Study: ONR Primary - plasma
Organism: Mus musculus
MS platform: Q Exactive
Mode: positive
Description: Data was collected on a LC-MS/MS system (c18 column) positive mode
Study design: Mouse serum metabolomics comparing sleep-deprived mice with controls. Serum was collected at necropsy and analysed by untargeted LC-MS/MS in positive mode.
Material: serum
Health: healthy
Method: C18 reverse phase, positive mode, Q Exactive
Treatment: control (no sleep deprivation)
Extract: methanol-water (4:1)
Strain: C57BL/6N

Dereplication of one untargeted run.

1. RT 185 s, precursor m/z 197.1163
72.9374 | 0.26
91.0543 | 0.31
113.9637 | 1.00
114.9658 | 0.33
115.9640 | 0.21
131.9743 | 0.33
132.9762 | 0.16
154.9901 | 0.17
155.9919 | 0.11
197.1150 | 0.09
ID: No annotation.

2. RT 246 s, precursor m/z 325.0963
81.0700 | 0.17 C6H9+
108.0444 | 0.17 C6H6NO+
142.0612 | 0.17 C5H8N3O2+
156.0115 | 1.00 C6H6NO2S+
170.0926 | 0.31 C7H12N3O2+
255.1741 | 0.32
272.2012 | 0.32
273.1851 | 0.65
290.2106 | 0.45
325.0969 | 0.63 C13H17N4O4S+ (precursor)
ID: Likely formula C13H16N4O4S ([M+H]+, ion C13H17N4O4S+). Estimated probability 0.98.

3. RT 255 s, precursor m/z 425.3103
57.0341 | 0.04
59.0496 | 1.00 C3H7O+
117.0910 | 0.24 C6H13O2+
130.0415 | 0.03
175.1325 | 0.04
275.8252 | 0.03
ID: Best structure, with high confidence: PPG (7), CC(O)COC(C)COC(C)COC(C)COC(C)COC(C)COC(C)CO (C21H44O8, [M+H]+). Estimated probability 0.97.
Structure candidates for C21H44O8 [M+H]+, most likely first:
  PPG (7), CC(O)COC(C)COC(C)COC(C)COC(C)COC(C)COC(C)CO: 97%
  not listed: 3%

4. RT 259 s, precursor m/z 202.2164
55.0546 | 0.26 C4H7+
57.0704 | 0.09 C4H9+
62.0604 | 0.14 C2H8NO+
83.0855 | 0.14 C6H11+
97.1012 | 0.22 C7H13+
107.0855 | 0.08
119.9569 | 0.08
124.1121 | 0.05
125.0962 | 0.09
202.2164 | 1.00 C12H28NO+ (precursor)
ID: Likely formula C12H27NO ([M+H]+, ion C12H28NO+). Estimated probability 0.85.

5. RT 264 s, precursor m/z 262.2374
56.0500 | 0.06 C3H6N+
57.0704 | 0.04 C4H9+
58.0656 | 0.04 C3H8N+
74.0602 | 0.04 C3H8NO+
88.0756 | 0.04 C4H10NO+
122.0812 | 0.04 C4H12NO3+
199.0649 | 0.03
207.0232 | 0.05
214.2162 | 0.45 C13H28NO+
262.2376 | 1.00 C14H32NO3+ (precursor)
ID: The ion is C14H32NO3+. Estimated probability 0.98.

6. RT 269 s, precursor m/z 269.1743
67.0546 | 0.10 C5H7+
69.0703 | 0.11 C5H9+
93.0701 | 0.20 C7H9+
95.0855 | 0.28 C7H11+
121.1010 | 0.22 C9H13+
125.0597 | 0.24 C7H9O2+
181.1586 | 1.00 C12H21O+
209.1177 | 0.33 C12H17O3+
251.1638 | 0.41 C15H23O3+
269.1744 | 0.50 C15H25O4+ (precursor)
ID: The ion is C15H25O4+. Estimated probability 0.99.

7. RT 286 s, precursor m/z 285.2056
69.0703 | 0.42 C5H9+
93.0699 | 0.52 C7H9+
107.0858 | 0.38 C8H11+
121.1012 | 0.62 C9H13+
133.1011 | 0.45 C10H13+
135.1168 | 0.42 C10H15+
147.1168 | 0.59 C11H15+
203.1797 | 0.55 C15H23+
249.1845 | 1.00 C16H25O2+
285.2062 | 0.91 C16H29O4+ (precursor)
ID: The ion is C16H29O4+. Estimated probability 1.00.

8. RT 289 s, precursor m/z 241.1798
67.0546 | 0.38 C5H7+
81.0700 | 0.94 C6H9+
83.0856 | 0.39 C6H11+
93.0698 | 0.43 C7H9+
95.0855 | 1.00 C7H11+
109.1012 | 0.45 C8H13+
123.1169 | 0.83 C9H15+
147.1169 | 0.38 C11H15+
201.1489 | 0.69
223.1696 | 0.84 C14H23O2+
ID: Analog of FA 18:2;O; mass difference -56.0626, -C4H8. So [M+H]+ of C14H24O3. The link is tentative.

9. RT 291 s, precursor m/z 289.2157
83.0492 | 0.05 C5H7O+
95.0854 | 0.04 C7H11+
97.0648 | 0.89 C6H9O+
109.0648 | 0.63 C7H9O+
123.0801 | 0.05 C8H11O+
224.8972 | 0.04
242.9071 | 0.05
253.1945 | 0.08 C19H25+
271.2049 | 0.07 C19H27O+
289.2157 | 1.00 C19H29O2+ (precursor)
ID: Testosterone, C19H28O2, [M+H]+, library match (level 2). SMILES CC12CCC(=O)C=C1CCC1C2CCC2(C)C(O)CCC12

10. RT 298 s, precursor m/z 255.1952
81.0701 | 0.22 C6H9+
83.0856 | 0.12 C6H11+
84.9599 | 0.13
95.0856 | 0.28 C7H11+
97.0649 | 0.13 C6H9O+
109.1013 | 0.16 C8H13+
121.1012 | 0.14 C9H13+
161.1324 | 0.20 C12H17+
195.1380 | 0.33 C12H19O2+
237.1849 | 1.00 C15H25O2+
ID: The ion is C15H27O3+. Estimated probability 1.00.

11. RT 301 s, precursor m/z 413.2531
83.0493 | 0.11 C5H7O+
85.0285 | 1.00 C4H5O2+
161.0967 | 0.04 C11H13O+
175.1118 | 0.19 C12H15O+
203.1063 | 0.04 C13H15O2+
219.0866 | 0.09 C9H15O6+
221.1173 | 0.77 C13H17O3+
277.1812 | 0.04
395.2442 | 0.30 C22H35O6+
396.2480 | 0.04
ID: Ion formula probably C22H37O7+. Estimated probability 0.80.

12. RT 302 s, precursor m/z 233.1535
83.0857 | 0.49 C6H11+
93.0699 | 0.24 C7H9+
95.0855 | 0.17 C7H11+
107.0856 | 0.08 C8H11+
107.9599 | 0.10
121.0648 | 1.00 C8H9O+
135.0805 | 0.20 C9H11O+
151.9494 | 0.08
215.1433 | 0.82 C15H19O+
233.1537 | 0.89 C15H21O2+ (precursor)
ID: The ion is C15H21O2+. Estimated probability 1.00.

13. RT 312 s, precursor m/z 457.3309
81.0701 | 0.29 C6H9+
85.0284 | 0.49 C4H5O2+
95.0853 | 0.26 C7H11+
133.1009 | 0.13 C10H13+
135.1169 | 0.15 C10H15+
147.1171 | 0.32 C11H15+
149.1323 | 0.13 C11H17+
161.1324 | 0.29 C12H17+
175.1485 | 0.15 C13H19+
457.3308 | 1.00 C29H45O4+ (precursor)
ID: The ion is C29H45O4+. Estimated probability 0.94.

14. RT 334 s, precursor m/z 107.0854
55.0183 | 0.02
65.0390 | 0.17 C5H5+
67.0545 | 0.05 C5H7+
79.0544 | 0.16 C6H7+
85.0070 | 0.05
91.0542 | 0.88 C7H7+
92.0574 | 0.02
92.0623 | 0.02
105.0699 | 0.44
107.0855 | 1.00 C8H11+ (precursor)
ID: The ion is C8H11+. Estimated probability 1.00.

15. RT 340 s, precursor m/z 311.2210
67.0547 | 0.36 C5H7+
81.0700 | 0.69 C6H9+
93.0700 | 0.43 C7H9+
95.0854 | 0.72 C7H11+
109.1012 | 0.48 C8H13+
111.0440 | 1.00 C6H7O2+
135.1170 | 0.39 C10H15+
237.2215 | 0.34
293.2108 | 0.86 C18H29O3+
311.2198 | 0.35 C18H31O4+ (precursor)
ID: Level 3: related to FA 18:2;O, with +O -H2 (+13.9793 Da). Likely C18H30O4, observed as [M+H]+. Treat the relationship as a lead only.

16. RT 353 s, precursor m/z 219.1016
121.1011 | 0.04
135.1169 | 0.03
145.1013 | 0.11 C11H13+
172.9537 | 0.03
173.0961 | 1.00 C12H13O+
174.0999 | 0.07
201.0908 | 0.47 C13H13O2+
202.0953 | 0.04
ID: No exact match. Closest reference: 8,9-epoxy-14-oxo-germacra-1,10E,4,5Z,7,11-trienolide, C=C1C(=O)OC2C=C(C)CCC=C(C=O)C3OC3C12 ([M+H]+ 261.1121), shifted by -42.0106 (-C2H2O). Formula C13H14O3, [M+H]+. Treat the relationship as a lead only.

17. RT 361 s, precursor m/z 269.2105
57.0704 | 0.67 C4H9+
67.0546 | 0.27 C5H7+
71.0858 | 0.63 C5H11+
81.0701 | 0.46 C6H9+
85.1013 | 0.37 C6H13+
95.0855 | 0.81 C7H11+
109.1013 | 0.31 C8H13+
169.1589 | 0.34
209.1901 | 0.60
269.2106 | 1.00 C16H29O3+ (precursor)
ID: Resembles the [M+H-H2O]+ spectrum of 8-hydroxy-8-(3-octyloxiran-2-yl)octanoic acid (CCCCCCCCC1OC1C(O)CCCCCCC(=O)O, m/z 297.2424); the precursor differs by -C2H4. Ion formula C16H29O3+. The link is tentative.

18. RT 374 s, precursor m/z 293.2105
67.0546 | 0.39 C5H7+
81.0700 | 0.48 C6H9+
83.0856 | 0.37 C6H11+
95.0856 | 0.56 C7H11+
107.0855 | 0.41 C8H11+
109.1012 | 0.38 C8H13+
145.1012 | 0.36 C11H13+
173.1321 | 0.37 C13H17+
275.1999 | 0.96 C18H27O2+
293.2090 | 1.00 C18H29O3+ (precursor)
ID: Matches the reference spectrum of FA 18:2;O3: C18H32O5, ion [M+H-2H2O]+.

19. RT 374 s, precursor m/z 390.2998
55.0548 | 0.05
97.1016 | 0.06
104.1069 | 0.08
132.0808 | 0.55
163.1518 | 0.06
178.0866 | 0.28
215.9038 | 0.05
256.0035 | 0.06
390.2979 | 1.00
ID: No confident match or formula.

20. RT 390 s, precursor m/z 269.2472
57.0704 | 1.00 C4H9+
69.0703 | 0.93 C5H9+
71.0859 | 0.90 C5H11+
81.0701 | 0.98 C6H9+
83.0855 | 0.81 C6H11+
95.0856 | 0.96 C7H11+
97.1013 | 0.67 C7H13+
121.1011 | 0.54 C9H13+
135.1166 | 0.56 C10H15+
149.1326 | 0.53
ID: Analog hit: 16-hydroxypalmitic acid | O=C(O)CCCCCCCCCCCCCCCO | [M+H-H2O]+ | delta +14.0157 | +CH2. Ion formula C17H33O2+. Reads as one more CH2 (methylated form or homolog).

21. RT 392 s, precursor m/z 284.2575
57.0704 | 0.12 C4H9+
67.0546 | 0.09 C5H7+
69.0703 | 0.10 C5H9+
71.0858 | 0.14 C5H11+
81.0701 | 0.13 C6H9+
95.0854 | 0.17 C7H11+
109.1010 | 0.06 C8H13+
112.0756 | 0.05 C6H10NO+
238.2529 | 0.10 C16H32N+
284.2582 | 1.00 C17H34NO2+ (precursor)
ID: Ion formula probably C17H34NO2+. Estimated probability 0.82.

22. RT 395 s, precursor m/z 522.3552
60.0812 | 0.05 C3H10N+
86.0965 | 0.17 C5H12N+
104.1070 | 0.69 C5H14NO+
105.1103 | 0.02
125.0000 | 0.06 C2H6O4P+
184.0734 | 1.00 C5H15NO4P+
185.0769 | 0.03
504.3444 | 0.03
522.3549 | 0.09 C26H53NO7P+ (precursor)
ID: LPC 18:1, C26H52NO7P, [M+H]+; lysophosphatidylcholine by its class-specific fragments.

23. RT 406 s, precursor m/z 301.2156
57.0704 | 0.36 C4H9+
69.0703 | 0.68 C5H9+
71.0860 | 0.16 C5H11+
81.0700 | 0.23 C6H9+
95.0856 | 0.19 C7H11+
97.1017 | 0.18 C7H13+
240.1003 | 0.20
245.0790 | 0.22
283.2048 | 0.18 C20H27O+
301.2143 | 1.00 C20H29O2+ (precursor)
ID: The ion is C20H29O2+. Estimated probability 1.00.

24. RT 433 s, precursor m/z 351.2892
67.0548 | 0.28 C5H7+
81.0702 | 0.41 C6H9+
95.0492 | 0.29 C6H7O+
95.0855 | 0.39 C7H11+
107.0858 | 0.17 C8H11+
109.1013 | 0.34 C8H13+
135.1167 | 0.17 C10H15+
309.2031 | 0.17
333.2777 | 1.00 C22H37O2+
351.2900 | 0.50 C22H39O3+ (precursor)
ID: The ion is C22H39O3+. Estimated probability 0.98.

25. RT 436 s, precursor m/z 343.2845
57.0704 | 0.61 C4H9+
69.0702 | 0.63 C5H9+
71.0858 | 0.52 C5H11+
81.0701 | 0.96 C6H9+
83.0857 | 0.55 C6H11+
95.0856 | 1.00 C7H11+
97.1012 | 0.53 C7H13+
109.1014 | 0.63 C8H13+
121.1013 | 0.49 C9H13+
135.1168 | 0.51 C10H15+
ID: Likely formula C20H38O4 ([M+H]+, ion C20H39O4+). Estimated probability 0.73.

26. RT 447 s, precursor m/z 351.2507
57.0704 | 0.13 C4H9+
67.0547 | 0.20 C5H7+
69.0701 | 0.07 C5H9+
81.0701 | 0.38 C6H9+
83.0857 | 0.18 C6H11+
95.0858 | 0.37 C7H11+
97.1011 | 0.07 C7H13+
109.1011 | 0.29 C8H13+
335.2938 | 0.26
351.2506 | 1.00 C19H36NaO4+ (precursor)
ID: The ion is C19H36NaO4+. This ion alone may not settle the call. Estimated probability 0.96.

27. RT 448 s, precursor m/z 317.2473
81.0701 | 0.29 C6H9+
95.0855 | 0.32 C7H11+
105.0701 | 0.45 C8H9+
119.0855 | 0.26 C9H11+
131.0856 | 0.47 C10H11+
145.1012 | 0.36 C11H13+
157.1015 | 0.28 C12H13+
183.1163 | 0.29
285.2215 | 0.37 C20H29O+
317.2478 | 1.00 C21H33O2+ (precursor)
ID: Likely formula C21H32O2 ([M+H]+, ion C21H33O2+). Estimated probability 0.74.

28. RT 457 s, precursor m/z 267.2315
57.0705 | 0.55 C4H9+
67.0546 | 0.40 C5H7+
69.0702 | 0.68 C5H9+
71.0858 | 0.34 C5H11+
81.0700 | 0.86 C6H9+
83.0858 | 0.75 C6H11+
95.0856 | 1.00 C7H11+
97.1013 | 0.45 C7H13+
109.1013 | 0.46 C8H13+
267.2318 | 0.66 C17H31O2+ (precursor)
ID: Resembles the [M+H-H2O]+ spectrum of FA 18:1 (m/z 265.2526); the precursor differs by +O -CH2. That gives C17H31O2+. The scaffold is a hypothesis.

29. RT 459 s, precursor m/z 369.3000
69.0702 | 0.35 C5H9+
81.0701 | 0.50 C6H9+
93.0699 | 0.37 C7H9+
95.0855 | 0.45 C7H11+
97.1013 | 0.39 C7H13+
109.1012 | 0.38 C8H13+
121.1011 | 0.75 C9H13+
135.1168 | 0.37 C10H15+
333.2784 | 1.00 C22H37O2+
369.2999 | 0.28 C22H41O4+ (precursor)
ID: The ion is C22H41O4+. Estimated probability 1.00.

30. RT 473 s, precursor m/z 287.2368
71.0858 | 0.13 C5H11+
95.0854 | 0.11 C7H11+
105.0697 | 0.20 C8H9+
131.0857 | 0.19 C10H11+
145.1015 | 0.10 C11H13+
157.1012 | 0.11 C12H13+
171.1171 | 0.13 C13H15+
203.1795 | 0.14 C15H23+
269.2263 | 0.63 C20H29+
287.2366 | 1.00 C20H31O+ (precursor)
ID: The ion is C20H31O+. Estimated probability 1.00.

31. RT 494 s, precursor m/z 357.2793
67.0546 | 0.11 C5H7+
81.0699 | 0.10 C6H9+
95.0857 | 0.13 C7H11+
107.0854 | 0.11 C8H11+
119.0852 | 0.11 C9H11+
121.1011 | 0.15 C9H13+
133.1013 | 0.11 C10H13+
135.1164 | 0.11 C10H15+
149.1322 | 0.14 C11H17+
357.2795 | 1.00 C24H37O2+ (precursor)
ID: The ion is C24H37O2+. Estimated probability 0.98.

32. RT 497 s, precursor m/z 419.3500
57.0703 | 0.34 C4H9+
67.0546 | 0.48 C5H7+
69.0703 | 0.46 C5H9+
81.0699 | 0.79 C6H9+
83.0857 | 0.54 C6H11+
95.0855 | 1.00 C7H11+
97.1013 | 0.48 C7H13+
109.1013 | 0.69 C8H13+
121.1012 | 0.45 C9H13+
123.1167 | 0.35 C9H15+
ID: The ion is C27H47O3+. Estimated probability 0.99.

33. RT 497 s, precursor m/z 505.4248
57.0704 | 0.33 C4H9+
67.0547 | 0.28 C5H7+
71.0860 | 0.23 C5H11+
81.0700 | 0.96 C6H9+
95.0855 | 1.00 C7H11+
97.1012 | 0.30 C7H13+
107.0857 | 0.38 C8H11+
109.1014 | 0.40 C8H13+
119.0858 | 0.31 C9H11+
469.4028 | 0.24 C32H53O2+
ID: Ion formula probably C32H57O4+. Estimated probability 0.84.

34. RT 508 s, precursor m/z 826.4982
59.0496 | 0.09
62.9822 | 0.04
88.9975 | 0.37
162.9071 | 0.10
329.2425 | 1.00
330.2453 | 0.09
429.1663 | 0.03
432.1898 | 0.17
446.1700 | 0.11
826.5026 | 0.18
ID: No confident match or formula.

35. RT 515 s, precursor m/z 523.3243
81.0701 | 0.08 C6H9+
83.0856 | 0.08 C6H11+
95.0855 | 0.06 C7H11+
104.1069 | 0.06
159.0661 | 0.05 C7H11O4+
184.0732 | 0.09 C9H12O4+•
365.2662 | 0.22 C20H38NaO4+
403.2816 | 0.08 C23H40NaO4+
463.3024 | 0.58 C25H44NaO6+
523.3226 | 1.00 C27H48NaO8+ (precursor)
ID: Likely formula C27H48O8 ([M+Na]+, ion C27H48NaO8+). Estimated probability 0.96.
Structure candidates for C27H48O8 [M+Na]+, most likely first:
  2,3-diacetyloxypropyl 12-acetyloxyoctadecanoate, CCCCCCC(CCCCCCCCCCC(=O)OCC(COC(C)=O)OC(C)=O)OC(C)=O: 11%
  CCCCCCCC(CCCCCCCCCC(=O)OCC(COC(C)=O)OC(C)=O)OC(C)=O: 5%
  2,3-diacetyloxypropyl 3-acetyloxyoctadecanoate, CCCCCCCCCCCCCCCC(CC(=O)OCC(COC(C)=O)OC(C)=O)OC(C)=O: 3%
  not listed: 81%

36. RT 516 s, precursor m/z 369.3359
57.0704 | 0.33 C4H9+
67.0548 | 0.24 C5H7+
69.0701 | 0.48 C5H9+
81.0700 | 0.64 C6H9+
83.0856 | 0.58 C6H11+
95.0855 | 1.00 C7H11+
97.1014 | 0.60 C7H13+
109.1009 | 0.48 C8H13+
111.1168 | 0.44 C8H15+
123.1168 | 0.34 C9H15+
ID: The ion is C23H45O3+. Estimated probability 1.00.

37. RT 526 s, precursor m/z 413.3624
57.0704 | 0.54 C4H9+
69.0703 | 0.49 C5H9+
71.0858 | 0.42 C5H11+
81.0700 | 0.95 C6H9+
83.0858 | 0.64 C6H11+
95.0855 | 1.00 C7H11+
97.1011 | 0.50 C7H13+
109.1012 | 0.55 C8H13+
121.1013 | 0.42 C9H13+
377.3416 | 0.67 C25H45O2+
ID: Likely formula C25H48O4 ([M+H]+, ion C25H49O4+). Estimated probability 0.99.
Structure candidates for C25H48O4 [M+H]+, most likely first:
  Pentacosanedioic acid, O=C(O)CCCCCCCCCCCCCCCCCCCCCCCC(=O)O: 44%
  2,2,4-tri(propan-2-yl)hexadecanedioic acid, CC(C)C(CCCCCCCCCCCC(=O)O)CC(C(=O)O)(C(C)C)C(C)C: 3%
  not listed: 53%

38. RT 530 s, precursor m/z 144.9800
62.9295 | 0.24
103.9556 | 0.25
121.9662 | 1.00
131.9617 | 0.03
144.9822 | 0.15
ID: No annotation.
